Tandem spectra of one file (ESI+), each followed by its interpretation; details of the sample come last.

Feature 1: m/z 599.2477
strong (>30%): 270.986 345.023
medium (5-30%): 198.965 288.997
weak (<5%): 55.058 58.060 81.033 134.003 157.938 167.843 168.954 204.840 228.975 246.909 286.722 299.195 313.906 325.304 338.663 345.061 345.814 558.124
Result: No confident match or formula. Retention time: 24.8 min.

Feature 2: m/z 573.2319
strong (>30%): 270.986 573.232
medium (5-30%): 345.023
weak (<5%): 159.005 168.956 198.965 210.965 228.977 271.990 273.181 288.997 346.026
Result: Unassigned. Retention time: 24.8 min.

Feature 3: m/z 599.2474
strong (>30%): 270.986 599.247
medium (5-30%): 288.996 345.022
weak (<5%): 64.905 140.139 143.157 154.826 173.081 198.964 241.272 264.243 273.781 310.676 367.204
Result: Not annotated. Retention time: 24.8 min.

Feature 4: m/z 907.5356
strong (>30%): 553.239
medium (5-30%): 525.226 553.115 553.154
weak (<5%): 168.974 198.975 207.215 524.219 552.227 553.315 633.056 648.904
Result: No annotation. Retention time: 24.8 min.

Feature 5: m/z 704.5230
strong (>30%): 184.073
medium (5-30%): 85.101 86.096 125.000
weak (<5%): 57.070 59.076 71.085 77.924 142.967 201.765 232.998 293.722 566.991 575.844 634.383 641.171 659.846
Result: [M+H]+ of PC 30:1, C38H74NO8P (rule-based lipid annotation). Retention time: 24.9 min.
Fragment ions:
184.073 C5H15NO4P+
125.000 C2H6O4P+
86.096 C5H12N+
85.101 C6H13+
71.085 C5H11+

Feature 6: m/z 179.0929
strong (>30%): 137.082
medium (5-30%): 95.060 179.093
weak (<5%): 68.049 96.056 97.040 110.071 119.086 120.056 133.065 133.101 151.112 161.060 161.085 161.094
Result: Composition C8H11N4O+; not identified further. Retention time: 25.1 min.
Fragment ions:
179.093 precursor
137.082 C6H9N4+
95.060 C5H7N2+

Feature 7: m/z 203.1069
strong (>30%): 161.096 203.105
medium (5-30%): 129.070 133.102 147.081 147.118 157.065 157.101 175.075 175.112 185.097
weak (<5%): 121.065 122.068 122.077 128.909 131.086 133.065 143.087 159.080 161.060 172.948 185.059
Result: Composition C13H15O2+; not identified further. Retention time: 25.2 min.
Fragment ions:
203.105 precursor
185.097 C13H13O+
175.112 C12H15O+
175.075 C11H11O2+
161.096 C11H13O+
161.060 C10H9O2+
159.080 C11H11O+
157.101 C12H13+
157.065 C11H9O+
147.118 C11H15+
147.081 C10H11O+
133.102 C10H13+
133.065 C9H9O+
131.086 C10H11+
129.070 C10H9+
121.065 C8H9O+

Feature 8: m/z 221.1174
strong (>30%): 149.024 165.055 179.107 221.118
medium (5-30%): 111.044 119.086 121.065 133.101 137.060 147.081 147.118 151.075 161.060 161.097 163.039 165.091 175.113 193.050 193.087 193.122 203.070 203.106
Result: Composition C13H17O3+; not identified further. Retention time: 25.5 min.
Fragment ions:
221.118 precursor
203.106 C13H15O2+
193.122 C12H17O2+
193.087 C11H13O3+
179.107 C11H15O2+
175.113 C12H15O+
165.091 C10H13O2+
165.055 C9H9O3+
163.039 C9H7O3+
161.097 C11H13O+
161.060 C10H9O2+
151.075 C9H11O2+
149.024 C8H5O3+
147.118 C11H15+
147.081 C10H11O+
137.060 C8H9O2+
133.101 C10H13+
121.065 C8H9O+
119.086 C9H11+
111.044 C6H7O2+

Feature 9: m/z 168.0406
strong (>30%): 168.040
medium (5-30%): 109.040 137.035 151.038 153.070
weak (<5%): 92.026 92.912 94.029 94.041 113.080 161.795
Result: C6H6N3O3+ fits the precursor and fragments; [M+H]+ of C6H5N3O3. Structure not assigned. Retention time: 26.4 min.
Fragment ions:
168.040 precursor
151.038 C6H5N3O2+•
109.040 C5H5N2O+
94.029 C5H4NO+

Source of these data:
Source given for the study: environmental samples
Instrument: Q Exactive
Preparation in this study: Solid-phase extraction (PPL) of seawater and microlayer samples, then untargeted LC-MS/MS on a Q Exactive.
Material: total organic matter
Extract: solid-phase extraction (PPL)
Setting: seaspray mesocosm
Data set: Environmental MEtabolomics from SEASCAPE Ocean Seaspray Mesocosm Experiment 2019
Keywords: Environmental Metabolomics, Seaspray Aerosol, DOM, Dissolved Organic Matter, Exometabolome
